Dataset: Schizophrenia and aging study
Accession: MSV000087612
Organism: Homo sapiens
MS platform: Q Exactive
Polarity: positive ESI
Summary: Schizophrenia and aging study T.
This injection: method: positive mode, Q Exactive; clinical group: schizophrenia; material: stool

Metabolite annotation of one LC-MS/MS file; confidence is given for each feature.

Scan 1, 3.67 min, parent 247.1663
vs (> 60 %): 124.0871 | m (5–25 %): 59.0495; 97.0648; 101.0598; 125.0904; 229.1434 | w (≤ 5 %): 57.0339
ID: The ion is C12H19N6+. Confidence 0.97.
Assigned peaks: 124.0871 C6H10N3+

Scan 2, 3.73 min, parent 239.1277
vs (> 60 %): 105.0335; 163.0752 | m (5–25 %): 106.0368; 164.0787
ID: Ion C13H19O4+, likely [M+H]+ of C13H18O4; structure open. Likely class: Benzene and substituted derivatives. Confidence 0.96.
Assigned peaks: 105.0335 C7H5O+; 163.0752 C10H11O2+ (C3H8O2 lost)

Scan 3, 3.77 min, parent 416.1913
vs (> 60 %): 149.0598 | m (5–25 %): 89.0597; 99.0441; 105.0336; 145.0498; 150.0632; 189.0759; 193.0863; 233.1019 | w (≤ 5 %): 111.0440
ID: Ion C19H30NO9+, likely [M+NH4]+ of C19H26O9; structure open. Confidence 0.97.
Candidates for C19H26O9 [M+NH4]+, with the chance of each: O=C(CCC(=O)OCCOCCOC(=O)c1ccccc1)OCCOCCO (in silico) (21%); other (79%)
Assigned peaks: 89.0597 C4H9O2+; 99.0441 C5H7O2+; 105.0336 C7H5O+; 111.0440 C6H7O2+; 145.0498 C6H9O4+; 149.0598 C9H9O2+; 189.0759 C8H13O5+; 193.0863 C11H13O3+; 233.1019 C10H17O6+

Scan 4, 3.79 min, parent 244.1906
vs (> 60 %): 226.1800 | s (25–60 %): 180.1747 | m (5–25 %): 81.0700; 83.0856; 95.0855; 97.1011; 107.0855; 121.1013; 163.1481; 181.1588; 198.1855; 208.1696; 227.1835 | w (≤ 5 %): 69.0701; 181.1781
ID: Ion C13H26NO3+, likely [M+H]+ of C13H25NO3; structure open. Confidence 0.98.
Candidates for C13H25NO3 [M+H]+, with the chance of each: 13-amino-13-oxotridecanoic acid, NC(=O)CCCCCCCCCCCC(=O)O (in silico) (21%); other (79%)
Assigned peaks: 69.0701 C5H9+; 81.0700 C6H9+; 83.0856 C6H11+; 95.0855 C7H11+; 97.1011 C7H13+; 107.0855 C8H11+; 121.1013 C9H13+; 163.1481 C12H19+ (CH7NO3 lost); 180.1747 C12H22N+ (CH2O2 + H2O lost); 181.1588 C12H21O+ (CH5NO2 lost); 198.1855 C12H24NO+ (CH2O2 lost); 208.1696 C13H22NO+ (2 H2O lost); 226.1800 C13H24NO2+ (H2O lost)

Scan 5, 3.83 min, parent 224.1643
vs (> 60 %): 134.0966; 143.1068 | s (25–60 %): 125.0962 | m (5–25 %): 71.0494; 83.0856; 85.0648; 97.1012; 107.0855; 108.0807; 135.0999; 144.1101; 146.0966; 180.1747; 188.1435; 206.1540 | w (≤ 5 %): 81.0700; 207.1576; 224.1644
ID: The ion is C13H22NO2+. Confidence 1.00.
Assigned peaks: 71.0494 C4H7O+; 81.0700 C6H9+; 83.0856 C6H11+; 85.0648 C5H9O+; 97.1012 C7H13+; 107.0855 C8H11+; 108.0807 C7H10N+; 125.0962 C8H13O+ (C5H9NO lost); 134.0966 C9H12N+ (C4H10O2 lost); 143.1068 C8H15O2+ (C5H7N lost); 146.0966 C10H12N+ (C3H10O2 lost); 180.1747 C12H22N+ (CO2 lost); 188.1435 C13H18N+ (2 H2O lost); 206.1540 C13H20NO+ (H2O lost); 224.1644 C13H22NO2+ precursor

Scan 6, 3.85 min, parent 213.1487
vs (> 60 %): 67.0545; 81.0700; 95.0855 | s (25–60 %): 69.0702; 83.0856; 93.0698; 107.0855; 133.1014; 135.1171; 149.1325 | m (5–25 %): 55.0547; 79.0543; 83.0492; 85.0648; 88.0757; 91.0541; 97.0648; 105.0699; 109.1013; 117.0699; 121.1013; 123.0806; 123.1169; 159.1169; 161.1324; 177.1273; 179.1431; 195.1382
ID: The ion is C12H21O3+. Confidence 1.00.
Assigned peaks: 55.0547 C4H7+; 67.0545 C5H7+; 69.0702 C5H9+; 79.0543 C6H7+; 81.0700 C6H9+; 83.0492 C5H7O+; 83.0856 C6H11+; 85.0648 C5H9O+; 91.0541 C7H7+; 93.0698 C7H9+; 95.0855 C7H11+; 97.0648 C6H9O+; 105.0699 C8H9+; 107.0855 C8H11+; 109.1013 C8H13+; 117.0699 C9H9+ (C3H12O3 lost); 121.1013 C9H13+ (C3H8O3 lost); 123.0806 C8H11O+ (C4H10O2 lost); 123.1169 C9H15+ (C3H6O3 lost); 133.1014 C10H13+ (C2H8O3 lost); 135.1171 C10H15+ (C2H6O3 lost); 149.1325 C11H17+ (CH2O2 + H2O lost); 159.1169 C12H15+ (3 H2O lost); 177.1273 C12H17O+ (2 H2O lost); 195.1382 C12H19O2+ (H2O lost)

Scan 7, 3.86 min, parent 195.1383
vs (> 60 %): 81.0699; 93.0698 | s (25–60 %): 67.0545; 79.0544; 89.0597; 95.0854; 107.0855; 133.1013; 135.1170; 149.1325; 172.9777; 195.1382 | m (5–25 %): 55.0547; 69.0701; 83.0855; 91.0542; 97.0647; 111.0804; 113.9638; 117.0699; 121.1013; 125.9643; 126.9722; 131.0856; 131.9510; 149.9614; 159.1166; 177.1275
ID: The ion is C12H19O2+. Confidence 1.00.
Assigned peaks: 55.0547 C4H7+; 67.0545 C5H7+; 69.0701 C5H9+; 79.0544 C6H7+; 81.0699 C6H9+; 83.0855 C6H11+; 91.0542 C7H7+; 93.0698 C7H9+; 95.0854 C7H11+; 97.0647 C6H9O+ (C6H10O lost); 107.0855 C8H11+ (C4H8O2 lost); 111.0804 C7H11O+ (C5H8O lost); 117.0699 C9H9+ (C3H10O2 lost); 121.1013 C9H13+ (C3H6O2 lost); 131.0856 C10H11+ (C2H8O2 lost); 133.1013 C10H13+ (C2H6O2 lost); 135.1170 C10H15+ (C2H4O2 lost); 149.1325 C11H17+ (CH2O2 lost); 159.1166 C12H15+ (2 H2O lost); 177.1275 C12H17O+ (H2O lost); 195.1382 C12H19O2+ precursor

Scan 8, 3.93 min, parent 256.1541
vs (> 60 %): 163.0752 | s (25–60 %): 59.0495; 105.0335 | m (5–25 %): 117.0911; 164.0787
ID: The ion is C13H22NO4+. Confidence 1.00.
Assigned peaks: 59.0495 C3H7O+; 105.0335 C7H5O+; 117.0911 C6H13O2+; 163.0752 C10H11O2+ (C3H11NO2 lost)

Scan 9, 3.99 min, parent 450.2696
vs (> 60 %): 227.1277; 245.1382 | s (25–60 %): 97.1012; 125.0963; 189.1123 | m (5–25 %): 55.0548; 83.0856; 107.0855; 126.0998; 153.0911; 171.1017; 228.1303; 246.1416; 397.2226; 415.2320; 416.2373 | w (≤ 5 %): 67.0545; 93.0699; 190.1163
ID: Ion formula probably C21H40NO9+.
Assigned peaks: 55.0548 C4H7+; 67.0545 C5H7+; 83.0856 C6H11+; 93.0699 C7H9+; 97.1012 C7H13+; 107.0855 C8H11+; 125.0963 C8H13O+; 153.0911 C9H13O2+; 171.1017 C9H15O3+; 189.1123 C9H17O4+; 227.1277 C12H19O4+; 245.1382 C12H21O5+; 397.2226 C21H33O7+ (2 H2O + NH3 lost); 415.2320 C21H35O8+ (H2O + NH3 lost)

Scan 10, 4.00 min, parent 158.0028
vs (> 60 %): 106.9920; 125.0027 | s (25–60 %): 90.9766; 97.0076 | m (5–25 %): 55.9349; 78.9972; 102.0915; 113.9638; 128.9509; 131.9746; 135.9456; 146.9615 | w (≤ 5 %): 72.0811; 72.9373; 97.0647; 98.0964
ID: Unknown.

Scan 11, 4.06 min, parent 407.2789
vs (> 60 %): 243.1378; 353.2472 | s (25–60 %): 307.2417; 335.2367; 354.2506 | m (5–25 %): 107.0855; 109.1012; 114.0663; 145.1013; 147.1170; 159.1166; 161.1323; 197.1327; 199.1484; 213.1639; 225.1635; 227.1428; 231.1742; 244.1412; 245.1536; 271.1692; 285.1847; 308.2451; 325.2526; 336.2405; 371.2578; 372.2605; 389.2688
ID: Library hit: 3-alpha-7-beta-12-keto; C24H38O5; [M+H]+; CC(CCC(=O)O)C1CCC2C3C(O)CC4CC(O)CCC4(C)C3CC(=O)C12C. No standard was run, so an isomer is possible.
Assigned peaks: 107.0855 C8H11+; 109.1012 C8H13+; 145.1013 C11H13+; 147.1170 C11H15+; 159.1166 C12H15+; 161.1323 C12H17+; 197.1327 C15H17+; 199.1484 C15H19+; 213.1639 C16H21+; 231.1742 C16H23O+; 245.1536 C16H21O2+; 307.2417 C23H31+; 325.2526 C23H33O+ (CH6O4 lost); 335.2367 C24H31O+ (H8O4 lost); 353.2472 C24H33O2+ (3 H2O lost); 371.2578 C24H35O3+ (2 H2O lost); 389.2688 C24H37O4+ (H2O lost)

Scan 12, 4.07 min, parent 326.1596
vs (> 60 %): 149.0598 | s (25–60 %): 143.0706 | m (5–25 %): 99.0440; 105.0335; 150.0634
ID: Ion C16H24NO6+, likely [M+NH4]+ of C16H20O6; structure open. Likely class: Benzene and substituted derivatives. Confidence 0.98.
Candidates for C16H20O6 [M+NH4]+, with the chance of each: CC(=O)CCC(=O)OCCOCCOC(=O)c1ccccc1 (in silico) (20%); other (80%)
Assigned peaks: 99.0440 C5H7O2+; 105.0335 C7H5O+; 143.0706 C7H11O3+; 149.0598 C9H9O2+

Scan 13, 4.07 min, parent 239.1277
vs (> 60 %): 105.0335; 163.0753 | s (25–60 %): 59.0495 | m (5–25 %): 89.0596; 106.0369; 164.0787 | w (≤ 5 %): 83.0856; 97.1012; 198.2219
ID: Ion C13H19O4+, likely [M+H]+ of C13H18O4; structure open. Confidence 0.96.
Candidates for C13H18O4 [M+H]+, with the chance of each: 2-[2-(2-methoxyethoxy)ethoxy]-1-phenylethanone, COCCOCCOCC(=O)c1ccccc1 (14%); 1-(2-hydroxypropoxy)propan-2-yl benzoate, CC(O)COCC(C)OC(=O)c1ccccc1 (9%); other (77%)
Assigned peaks: 59.0495 C3H7O+; 83.0856 C6H11+; 89.0596 C4H9O2+; 97.1012 C7H13+; 105.0335 C7H5O+; 163.0753 C10H11O2+ (C3H8O2 lost)

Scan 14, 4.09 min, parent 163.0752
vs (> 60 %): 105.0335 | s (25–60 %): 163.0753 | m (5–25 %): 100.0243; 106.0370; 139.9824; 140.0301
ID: The ion is C10H11O2+. Possibly formed in the source. Confidence 0.94.
Assigned peaks: 105.0335 C7H5O+ (C3H6O lost); 163.0753 C10H11O2+ precursor

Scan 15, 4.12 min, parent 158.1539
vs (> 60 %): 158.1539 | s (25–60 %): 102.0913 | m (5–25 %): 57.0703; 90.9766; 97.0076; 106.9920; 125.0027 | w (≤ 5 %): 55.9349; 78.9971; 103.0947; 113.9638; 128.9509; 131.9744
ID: The ion is C9H20NO+. Confidence 1.00.
Assigned peaks: 57.0703 C4H9+; 102.0913 C5H12NO+ (C4H8 lost); 158.1539 C9H20NO+ precursor

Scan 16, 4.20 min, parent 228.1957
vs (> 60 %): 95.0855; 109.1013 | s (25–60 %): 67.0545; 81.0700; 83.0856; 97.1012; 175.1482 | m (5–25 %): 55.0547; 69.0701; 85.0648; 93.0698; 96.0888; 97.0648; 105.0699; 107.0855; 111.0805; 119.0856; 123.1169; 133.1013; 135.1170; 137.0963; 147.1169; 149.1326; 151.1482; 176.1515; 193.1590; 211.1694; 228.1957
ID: The ion is C13H26NO2+. Confidence 1.00.
Assigned peaks: 55.0547 C4H7+; 67.0545 C5H7+; 69.0701 C5H9+; 81.0700 C6H9+; 83.0856 C6H11+; 85.0648 C5H9O+; 93.0698 C7H9+; 95.0855 C7H11+; 97.0648 C6H9O+; 97.1012 C7H13+; 105.0699 C8H9+; 107.0855 C8H11+; 109.1013 C8H13+; 111.0805 C7H11O+; 119.0856 C9H11+; 123.1169 C9H15+; 133.1013 C10H13+ (C3H13NO2 lost); 135.1170 C10H15+ (C3H11NO2 lost); 147.1169 C11H15+ (C2H11NO2 lost); 149.1326 C11H17+ (C2H9NO2 lost); 151.1482 C11H19+ (C2H7NO2 lost); 175.1482 C13H19+ (2 H2O + NH3 lost); 193.1590 C13H21O+ (H2O + NH3 lost); 211.1694 C13H23O2+ (NH3 lost); 228.1957 C13H26NO2+ precursor

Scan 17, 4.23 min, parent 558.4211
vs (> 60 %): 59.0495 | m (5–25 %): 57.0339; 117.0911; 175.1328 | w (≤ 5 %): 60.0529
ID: C27H56O10, seen as [M+NH4]+; assigned to PPG (9), CC(O)COC(C)COC(C)COC(C)COC(C)COC(C)COC(C)COC(C)COC(C)CO. Confidence 0.97.
Candidates for C27H56O10 [M+NH4]+, with the chance of each: PPG (9), CC(O)COC(C)COC(C)COC(C)COC(C)COC(C)COC(C)COC(C)COC(C)CO (97%); other (3%)
Assigned peaks: 57.0339 C3H5O+; 59.0495 C3H7O+; 117.0911 C6H13O2+; 175.1328 C9H19O3+

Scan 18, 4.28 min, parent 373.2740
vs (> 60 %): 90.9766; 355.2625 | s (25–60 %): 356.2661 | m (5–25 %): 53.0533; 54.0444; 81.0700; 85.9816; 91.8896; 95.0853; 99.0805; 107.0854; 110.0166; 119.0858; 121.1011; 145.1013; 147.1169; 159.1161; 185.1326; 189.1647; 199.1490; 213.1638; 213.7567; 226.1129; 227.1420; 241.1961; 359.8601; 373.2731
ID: The ion is C24H37O3+. Confidence 0.98.
Assigned peaks: 81.0700 C6H9+; 95.0853 C7H11+; 99.0805 C6H11O+; 107.0854 C8H11+; 119.0858 C9H11+; 121.1011 C9H13+; 145.1013 C11H13+; 147.1169 C11H15+; 159.1161 C12H15+; 185.1326 C14H17+; 189.1647 C14H21+; 199.1490 C15H19+; 213.1638 C16H21+; 241.1961 C18H25+; 355.2625 C24H35O2+ (H2O lost); 373.2731 C24H37O3+ precursor

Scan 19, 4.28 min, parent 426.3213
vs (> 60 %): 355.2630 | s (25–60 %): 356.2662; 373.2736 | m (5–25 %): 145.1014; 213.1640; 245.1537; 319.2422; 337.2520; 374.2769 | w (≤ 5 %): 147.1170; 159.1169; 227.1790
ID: [M+NH4]+, C24H40O5, C12CC(O)CCC1(C)C1CC(O)C3(C)C(C(C)CCC(=O)O)CCC3C1C(O)C2, cholic acid [level 2].
Assigned peaks: 145.1014 C11H13+; 147.1170 C11H15+; 159.1169 C12H15+; 213.1640 C16H21+; 227.1790 C17H23+; 337.2520 C24H33O+ (H11NO4 lost); 355.2630 C24H35O2+ (H9NO3 lost); 373.2736 C24H37O3+ (2 H2O + NH3 lost)

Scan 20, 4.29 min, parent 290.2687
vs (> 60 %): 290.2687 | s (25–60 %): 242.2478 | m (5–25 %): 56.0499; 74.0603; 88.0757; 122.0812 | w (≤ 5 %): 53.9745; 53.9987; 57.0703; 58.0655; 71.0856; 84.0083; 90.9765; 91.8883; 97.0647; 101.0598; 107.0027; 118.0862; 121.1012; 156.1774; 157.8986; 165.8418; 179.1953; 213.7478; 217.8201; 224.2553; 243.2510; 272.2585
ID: The ion is C16H36NO3+. Confidence 0.99.
Assigned peaks: 56.0499 C3H6N+; 57.0703 C4H9+; 58.0655 C3H8N+; 71.0856 C5H11+; 74.0603 C3H8NO+; 88.0757 C4H10NO+; 97.0647 C6H9O+; 101.0598 C5H9O2+; 118.0862 C5H12NO2+; 121.1012 C9H13+; 122.0812 C4H12NO3+; 242.2478 C15H32NO+ (CH4O2 lost); 272.2585 C16H34NO2+ (H2O lost); 290.2687 C16H36NO3+ precursor
